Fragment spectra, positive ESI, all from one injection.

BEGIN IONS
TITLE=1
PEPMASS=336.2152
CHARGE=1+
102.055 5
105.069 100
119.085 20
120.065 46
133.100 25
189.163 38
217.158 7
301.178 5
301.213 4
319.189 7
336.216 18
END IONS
Composition C19H30NO4+; not identified further. Confidence 0.99. Retention 570 s.
Peak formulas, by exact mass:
  336.216 = precursor
  319.189 = C19H27O4+ loss of NH3
  301.178 = C19H25O3+ loss of H2O + NH3
  217.158 = C15H21O+
  189.163 = C14H21+
  133.100 = C10H13+
  120.065 = C4H10NO3+
  119.085 = C9H11+
  105.069 = C8H9+
  102.055 = C4H8NO2+

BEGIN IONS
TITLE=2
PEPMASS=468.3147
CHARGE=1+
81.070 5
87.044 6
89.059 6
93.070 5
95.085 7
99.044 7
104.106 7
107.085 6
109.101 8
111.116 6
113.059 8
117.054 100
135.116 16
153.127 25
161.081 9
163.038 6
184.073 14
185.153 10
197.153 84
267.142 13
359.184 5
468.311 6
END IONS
Ion C22H46NO9+, likely [M+NH4]+ of C22H42O9; structure open. Confidence 0.99. Retention 579 s.
Peak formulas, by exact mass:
  468.311 = precursor
  267.142 = C11H23O7+
  197.153 = C12H21O2+
  185.153 = C11H21O2+
  184.073 = C9H12O4+•
  163.038 = C9H7O3+
  161.081 = C7H13O4+
  153.127 = C10H17O+
  135.116 = C10H15+
  117.054 = C5H9O3+
  113.059 = C6H9O2+
  111.116 = C8H15+
  109.101 = C8H13+
  107.085 = C8H11+
  99.044 = C5H7O2+
  95.085 = C7H11+
  93.070 = C7H9+
  89.059 = C4H9O2+
  87.044 = C4H7O2+
  81.070 = C6H9+

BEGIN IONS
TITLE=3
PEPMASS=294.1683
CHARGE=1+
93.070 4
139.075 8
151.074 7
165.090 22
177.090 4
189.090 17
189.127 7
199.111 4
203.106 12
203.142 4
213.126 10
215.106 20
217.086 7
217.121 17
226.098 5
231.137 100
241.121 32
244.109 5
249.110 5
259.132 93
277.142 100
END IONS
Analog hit: 5,8-dimethyl-1-methylidene-4,5,5a,6,9,9a-hexahydro-3aH-azuleno[6,5-b]furan-2,7-dione | C=C1C(=O)OC2CC(C)C3CC(=O)C(C)=C3CC12 | [M+NH4]+ | delta +30.0106 | +CH2O. Formula C16H20O4, [M+NH4]+. The scaffold is a hypothesis. Retention 542 s.
Peak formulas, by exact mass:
  277.142 = C16H21O4+ loss of NH3
  259.132 = C16H19O3+ loss of H2O + NH3
  241.121 = C16H17O2+ loss of 2 H2O + NH3
  231.137 = C15H19O2+ loss of CH5NO2
  217.121 = C14H17O2+ loss of C2H7NO2
  215.106 = C14H15O2+ loss of C2H9NO2
  213.126 = C15H17O+ loss of CH7NO3
  203.106 = C13H15O2+ loss of C3H9NO2
  189.127 = C13H17O+
  177.090 = C11H13O2+
  165.090 = C10H13O2+
  151.074 = C9H11O2+
  139.075 = C8H11O2+

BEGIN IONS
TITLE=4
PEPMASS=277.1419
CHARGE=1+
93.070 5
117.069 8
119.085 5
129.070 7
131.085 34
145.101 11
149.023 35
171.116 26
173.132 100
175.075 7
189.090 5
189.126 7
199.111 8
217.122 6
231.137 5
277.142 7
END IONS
Composition C16H21O4+; not identified further. Confidence 1.00. Retention 555 s.
Peak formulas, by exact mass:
  277.142 = precursor
  231.137 = C15H19O2+ loss of CH2O2
  217.122 = C14H17O2+ loss of C2H4O2
  199.111 = C14H15O+ loss of C2H6O3
  189.126 = C13H17O+ loss of C3H4O3
  189.090 = C12H13O2+ loss of C4H8O2
  175.075 = C11H11O2+
  173.132 = C13H17+
  171.116 = C13H15+
  149.023 = C8H5O3+
  145.101 = C11H13+
  131.085 = C10H11+
  129.070 = C10H9+
  119.085 = C9H11+
  117.069 = C9H9+
  93.070 = C7H9+

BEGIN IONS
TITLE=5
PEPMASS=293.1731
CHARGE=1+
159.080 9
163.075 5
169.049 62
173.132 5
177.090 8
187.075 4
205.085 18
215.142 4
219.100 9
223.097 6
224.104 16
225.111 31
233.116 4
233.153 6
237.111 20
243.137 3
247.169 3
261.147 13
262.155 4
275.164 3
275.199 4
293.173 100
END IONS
Composition C17H25O4+; not identified further. Confidence 1.00. Retention 570 s.
Peak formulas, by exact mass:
  293.173 = precursor
  275.164 = C17H23O3+ loss of H2O
  261.147 = C16H21O3+ loss of CH4O
  247.169 = C16H23O2+ loss of CH2O2
  243.137 = C16H19O2+ loss of CH6O2
  237.111 = C13H17O4+ loss of C4H8
  233.153 = C15H21O2+ loss of C2H4O2
  233.116 = C14H17O3+ loss of C3H8O
  225.111 = C12H17O4+ loss of C5H8
  224.104 = C12H16O4+•
  223.097 = C12H15O4+ loss of C5H10
  219.100 = C13H15O3+ loss of C4H10O
  215.142 = C15H19O+ loss of C2H6O3
  205.085 = C12H13O3+ loss of C5H12O
  177.090 = C11H13O2+
  173.132 = C13H17+
  169.049 = C8H9O4+
  163.075 = C10H11O2+
  159.080 = C11H11O+

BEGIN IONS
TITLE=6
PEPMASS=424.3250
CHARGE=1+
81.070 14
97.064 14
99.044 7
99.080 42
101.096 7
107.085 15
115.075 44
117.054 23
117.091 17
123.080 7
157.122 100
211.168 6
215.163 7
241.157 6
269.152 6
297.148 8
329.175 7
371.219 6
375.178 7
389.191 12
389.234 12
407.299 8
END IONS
Ion C21H46NO7+, likely [M+NH4]+ of C21H42O7; structure open. Likely class: Organooxygen compounds. Confidence 0.92. Retention 548 s.
Peak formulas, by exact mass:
  407.299 = C21H43O7+ loss of NH3
  215.163 = C12H23O3+
  211.168 = C13H23O2+
  157.122 = C9H17O2+
  123.080 = C8H11O+
  117.091 = C6H13O2+
  117.054 = C5H9O3+
  115.075 = C6H11O2+
  107.085 = C8H11+
  101.096 = C6H13O+
  99.080 = C6H11O+
  99.044 = C5H7O2+
  97.064 = C6H9O+
  81.070 = C6H9+
Chance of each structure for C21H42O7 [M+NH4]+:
  C=CCOCC(C)OCC(C)OCC(C)OCC(C)OCC(C)OCC(C)O, p=41%
  none of these, p=59%

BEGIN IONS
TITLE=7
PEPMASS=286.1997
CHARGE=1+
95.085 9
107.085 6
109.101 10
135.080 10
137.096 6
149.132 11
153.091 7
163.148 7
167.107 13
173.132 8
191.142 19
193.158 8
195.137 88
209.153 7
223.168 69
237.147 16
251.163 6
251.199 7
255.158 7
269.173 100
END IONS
Composition C15H28NO4+; not identified further. Confidence 1.00. Retention 588 s.
Peak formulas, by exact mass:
  269.173 = C15H25O4+ loss of NH3
  255.158 = C14H23O4+ loss of CH5N
  251.163 = C15H23O3+ loss of H2O + NH3
  237.147 = C14H21O3+ loss of CH7NO
  223.168 = C14H23O2+ loss of CH5NO2
  209.153 = C13H21O2+ loss of C2H7NO2
  195.137 = C12H19O2+ loss of C3H9NO2
  193.158 = C13H21O+ loss of C2H7NO3
  191.142 = C13H19O+ loss of C2H9NO3
  173.132 = C13H17+
  167.107 = C10H15O2+
  163.148 = C12H19+
  153.091 = C9H13O2+
  149.132 = C11H17+
  137.096 = C9H13O+
  135.080 = C9H11O+
  109.101 = C8H13+
  107.085 = C8H11+
  95.085 = C7H11+

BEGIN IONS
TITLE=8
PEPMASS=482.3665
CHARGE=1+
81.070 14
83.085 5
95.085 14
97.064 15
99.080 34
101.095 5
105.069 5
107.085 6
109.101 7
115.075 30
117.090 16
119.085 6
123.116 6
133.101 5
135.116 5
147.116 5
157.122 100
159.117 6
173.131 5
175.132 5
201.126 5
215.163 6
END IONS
Ion C24H52NO8+, likely [M+NH4]+ of C24H48O8; structure open. Confidence 0.90. Retention 580 s.
Peak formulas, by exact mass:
  215.163 = C12H23O3+
  201.126 = C14H17O+
  175.132 = C9H19O3+
  173.131 = C13H17+
  159.117 = C12H15+
  157.122 = C9H17O2+
  147.116 = C11H15+
  135.116 = C10H15+
  133.101 = C10H13+
  123.116 = C9H15+
  119.085 = C9H11+
  117.090 = C6H13O2+
  115.075 = C6H11O2+
  109.101 = C8H13+
  107.085 = C8H11+
  105.069 = C8H9+
  101.095 = C6H13O+
  99.080 = C6H11O+
  97.064 = C6H9O+
  95.085 = C7H11+
  83.085 = C6H11+
  81.070 = C6H9+

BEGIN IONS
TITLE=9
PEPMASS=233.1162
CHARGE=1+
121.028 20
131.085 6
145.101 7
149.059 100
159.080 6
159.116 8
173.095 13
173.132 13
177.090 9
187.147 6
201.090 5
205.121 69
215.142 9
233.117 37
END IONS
Composition C14H17O3+; not identified further. Likely class: Organooxygen compounds. Confidence 1.00. Retention 579 s.
Peak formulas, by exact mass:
  233.117 = precursor
  205.121 = C13H17O2+ loss of CO
  201.090 = C13H13O2+ loss of CH4O
  177.090 = C11H13O2+ loss of C3H4O
  173.095 = C12H13O+ loss of C2H4O2
  159.116 = C12H15+ loss of C2H2O3
  159.080 = C11H11O+ loss of C3H6O2
  149.059 = C9H9O2+ loss of C5H8O
  145.101 = C11H13+ loss of C3H4O3
  131.085 = C10H11+
  121.028 = C7H5O2+

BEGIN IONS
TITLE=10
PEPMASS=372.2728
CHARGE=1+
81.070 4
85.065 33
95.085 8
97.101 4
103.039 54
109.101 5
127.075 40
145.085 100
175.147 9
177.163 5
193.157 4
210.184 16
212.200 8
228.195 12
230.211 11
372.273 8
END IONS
Composition C20H38NO5+; not identified further. Confidence 0.93. Retention 588 s.
Peak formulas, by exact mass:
  372.273 = precursor
  230.211 = C13H28NO2+
  228.195 = C13H26NO2+
  212.200 = C13H26NO+
  210.184 = C13H24NO+
  193.157 = C13H21O+
  177.163 = C13H21+
  175.147 = C13H19+
  145.085 = C7H13O3+
  127.075 = C7H11O2+
  109.101 = C8H13+
  103.039 = C4H7O3+
  97.101 = C7H13+
  95.085 = C7H11+
  85.065 = C5H9O+
  81.070 = C6H9+

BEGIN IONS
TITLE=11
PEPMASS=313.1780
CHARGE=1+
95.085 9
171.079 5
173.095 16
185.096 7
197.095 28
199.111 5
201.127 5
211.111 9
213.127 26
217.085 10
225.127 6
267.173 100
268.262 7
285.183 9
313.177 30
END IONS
Composition C20H25O3+; not identified further. Confidence 0.99. Retention 590 s.
Peak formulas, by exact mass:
  313.177 = precursor
  285.183 = C19H25O2+ loss of CO
  267.173 = C19H23O+ loss of CH2O2
  225.127 = C16H17O+ loss of C4H8O2
  217.085 = C13H13O3+ loss of C7H12
  213.127 = C15H17O+
  211.111 = C15H15O+
  201.127 = C14H17O+
  199.111 = C14H15O+
  197.095 = C14H13O+
  185.096 = C13H13O+
  173.095 = C12H13O+
  171.079 = C12H11O+
  95.085 = C7H11+

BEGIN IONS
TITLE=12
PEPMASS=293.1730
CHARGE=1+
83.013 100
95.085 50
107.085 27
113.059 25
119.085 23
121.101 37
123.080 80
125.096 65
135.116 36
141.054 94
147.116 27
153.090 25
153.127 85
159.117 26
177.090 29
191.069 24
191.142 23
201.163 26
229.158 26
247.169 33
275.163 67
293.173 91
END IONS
Composition C17H25O4+; not identified further. Confidence 0.98. Retention 598 s.
Peak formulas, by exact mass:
  293.173 = precursor
  275.163 = C17H23O3+ loss of H2O
  247.169 = C16H23O2+ loss of CH2O2
  229.158 = C16H21O+ loss of CH2O2 + H2O
  201.163 = C15H21+ loss of C2H4O4
  191.142 = C13H19O+
  191.069 = C11H11O3+
  177.090 = C11H13O2+
  159.117 = C12H15+
  153.127 = C10H17O+
  153.090 = C9H13O2+
  147.116 = C11H15+
  141.054 = C7H9O3+
  135.116 = C10H15+
  125.096 = C8H13O+
  123.080 = C8H11O+
  121.101 = C9H13+
  119.085 = C9H11+
  113.059 = C6H9O2+
  107.085 = C8H11+
  95.085 = C7H11+
  83.013 = C4H3O2+

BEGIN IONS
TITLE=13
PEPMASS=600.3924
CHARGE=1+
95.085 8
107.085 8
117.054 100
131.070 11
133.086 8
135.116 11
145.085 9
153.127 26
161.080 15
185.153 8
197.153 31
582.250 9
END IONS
Ion C28H58NO12+, likely [M+NH4]+ of C28H54O12; structure open. Confidence 0.99. Retention 576 s.
Peak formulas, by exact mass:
  197.153 = C12H21O2+
  185.153 = C11H21O2+
  161.080 = C7H13O4+
  153.127 = C10H17O+
  145.085 = C7H13O3+
  135.116 = C10H15+
  133.086 = C6H13O3+
  131.070 = C6H11O3+
  117.054 = C5H9O3+
  107.085 = C8H11+
  95.085 = C7H11+

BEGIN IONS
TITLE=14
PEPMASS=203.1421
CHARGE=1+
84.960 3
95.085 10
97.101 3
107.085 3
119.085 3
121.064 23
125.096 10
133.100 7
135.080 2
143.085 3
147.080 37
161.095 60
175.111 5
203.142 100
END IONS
Composition C14H19O+; not identified further. Confidence 1.00. Retention 551 s.
Peak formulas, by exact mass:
  203.142 = precursor
  175.111 = C12H15O+ loss of C2H4
  161.095 = C11H13O+ loss of C3H6
  147.080 = C10H11O+ loss of C4H8
  143.085 = C11H11+ loss of C3H8O
  135.080 = C9H11O+ loss of C5H8
  133.100 = C10H13+ loss of C4H6O
  125.096 = C8H13O+ loss of C6H6
  121.064 = C8H9O+ loss of C6H10
  119.085 = C9H11+ loss of C5H8O
  107.085 = C8H11+ loss of C6H8O
  97.101 = C7H13+
  95.085 = C7H11+

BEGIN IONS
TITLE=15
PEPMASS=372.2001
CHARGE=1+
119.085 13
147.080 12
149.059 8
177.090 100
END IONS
Tentative composition C18H30NO7+. Another ion of the same compound would help confirm this. Confidence 0.63. Retention 579 s.
Peak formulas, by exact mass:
  177.090 = C11H13O2+
  149.059 = C9H9O2+
  147.080 = C10H11O+
  119.085 = C9H11+

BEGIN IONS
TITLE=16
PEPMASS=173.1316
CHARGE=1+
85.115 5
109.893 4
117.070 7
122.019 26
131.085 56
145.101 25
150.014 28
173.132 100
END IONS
Composition C13H17+; not identified further. Confidence 0.95. Retention 545 s.
Peak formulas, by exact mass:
  173.132 = precursor
  145.101 = C11H13+ loss of C2H4
  131.085 = C10H11+ loss of C3H6
  117.070 = C9H9+ loss of C4H8
Chance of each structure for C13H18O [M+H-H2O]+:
  1,4,4-trimethyl-2,3-dihydronaphthalen-1-ol, CC1(C)CCC(C)(O)c2ccccc21, p=4%
  2-(5,6,7,8-tetrahydronaphthalen-2-yl)propan-2-ol, CC(C)(O)c1ccc2c(c1)CCCC2, p=4%
  2-(5,6,7,8-tetrahydronaphthalen-1-yl)propan-2-ol, CC(C)(O)c1cccc2c1CCCC2, p=3%
  none of these, p=89%

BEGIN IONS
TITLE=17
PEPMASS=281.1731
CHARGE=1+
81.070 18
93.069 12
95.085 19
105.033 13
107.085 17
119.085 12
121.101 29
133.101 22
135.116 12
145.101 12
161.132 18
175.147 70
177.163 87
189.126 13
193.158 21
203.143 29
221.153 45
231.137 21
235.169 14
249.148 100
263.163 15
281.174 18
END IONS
Composition C16H25O4+; not identified further. Confidence 1.00. Retention 576 s.
Peak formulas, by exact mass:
  281.174 = precursor
  263.163 = C16H23O3+ loss of H2O
  249.148 = C15H21O3+ loss of CH4O
  235.169 = C15H23O2+ loss of CH2O2
  231.137 = C15H19O2+ loss of CH6O2
  221.153 = C14H21O2+ loss of C2H4O2
  203.143 = C14H19O+ loss of C2H6O3
  193.158 = C13H21O+ loss of C3H4O3
  189.126 = C13H17O+ loss of C3H8O3
  177.163 = C13H21+
  175.147 = C13H19+
  161.132 = C12H17+
  145.101 = C11H13+
  135.116 = C10H15+
  133.101 = C10H13+
  121.101 = C9H13+
  119.085 = C9H11+
  107.085 = C8H11+
  105.033 = C7H5O+
  95.085 = C7H11+
  93.069 = C7H9+
  81.070 = C6H9+

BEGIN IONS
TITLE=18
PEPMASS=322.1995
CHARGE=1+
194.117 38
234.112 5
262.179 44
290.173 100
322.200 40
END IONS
Ion C18H28NO4+, likely [M+H]+ of C18H27NO4; structure open. Confidence 0.88. Retention 549 s.
Peak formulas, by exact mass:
  322.200 = precursor
  290.173 = C17H24NO3+ loss of CH4O
  262.179 = C16H24NO2+ loss of C2H4O2
  234.112 = C13H16NO3+ loss of C5H12O
  194.117 = C11H16NO2+
Chance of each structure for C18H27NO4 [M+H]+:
  CCCC(=C1C(=O)CC(C)(C)C(C(=O)OC)C1=O)N1CCCC1, p=48%
  CCCC(=O)C1=C(N2CCCC2)CC(C)(C)C(C(=O)OC)C1=O, p=9%
  none of these, p=43%

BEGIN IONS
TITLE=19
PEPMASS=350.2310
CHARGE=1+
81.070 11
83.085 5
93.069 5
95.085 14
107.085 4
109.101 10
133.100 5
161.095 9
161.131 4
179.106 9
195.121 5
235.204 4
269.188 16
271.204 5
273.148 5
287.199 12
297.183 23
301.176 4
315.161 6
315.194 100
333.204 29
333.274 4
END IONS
Ion C20H32NO4+, likely [M+NH4]+ of C20H28O4; structure open. Confidence 0.95. Retention 594 s.
Peak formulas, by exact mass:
  333.204 = C20H29O4+ loss of NH3
  315.194 = C20H27O3+ loss of H2O + NH3
  297.183 = C20H25O2+ loss of 2 H2O + NH3
  287.199 = C19H27O2+ loss of CH5NO2
  273.148 = C17H21O3+ loss of C3H11NO
  271.204 = C19H27O+ loss of CH5NO3
  269.188 = C19H25O+ loss of CH7NO3
  235.204 = C16H27O+
  179.106 = C11H15O2+
  161.131 = C12H17+
  161.095 = C11H13O+
  133.100 = C10H13+
  109.101 = C8H13+
  107.085 = C8H11+
  95.085 = C7H11+
  93.069 = C7H9+
  83.085 = C6H11+
  81.070 = C6H9+

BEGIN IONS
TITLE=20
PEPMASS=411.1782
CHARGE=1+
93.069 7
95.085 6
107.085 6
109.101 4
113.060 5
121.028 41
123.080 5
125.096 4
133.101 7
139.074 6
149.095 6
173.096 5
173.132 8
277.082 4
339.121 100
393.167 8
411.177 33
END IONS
Tentative composition C24H27O6+. Confidence 0.76. Retention 551 s.
Peak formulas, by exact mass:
  411.177 = precursor
  393.167 = C24H25O5+ loss of H2O
  339.121 = C20H19O5+ loss of C4H8O
  173.132 = C13H17+
  173.096 = C12H13O+
  149.095 = C10H13O+
  139.074 = C8H11O2+
  133.101 = C10H13+
  125.096 = C8H13O+
  123.080 = C8H11O+
  121.028 = C7H5O2+
  113.060 = C6H9O2+
  109.101 = C8H13+
  107.085 = C8H11+
  95.085 = C7H11+
  93.069 = C7H9+

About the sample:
Source given for the study: environmental samples
Acquired on: Q Exactive
Preparation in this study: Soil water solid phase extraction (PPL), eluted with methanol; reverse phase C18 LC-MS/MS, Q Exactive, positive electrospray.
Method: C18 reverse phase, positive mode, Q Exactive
Material: soil dissolved organic matter
Extract: solid phase extraction (PPL), methanol
Dataset: Soil DOM
Tags: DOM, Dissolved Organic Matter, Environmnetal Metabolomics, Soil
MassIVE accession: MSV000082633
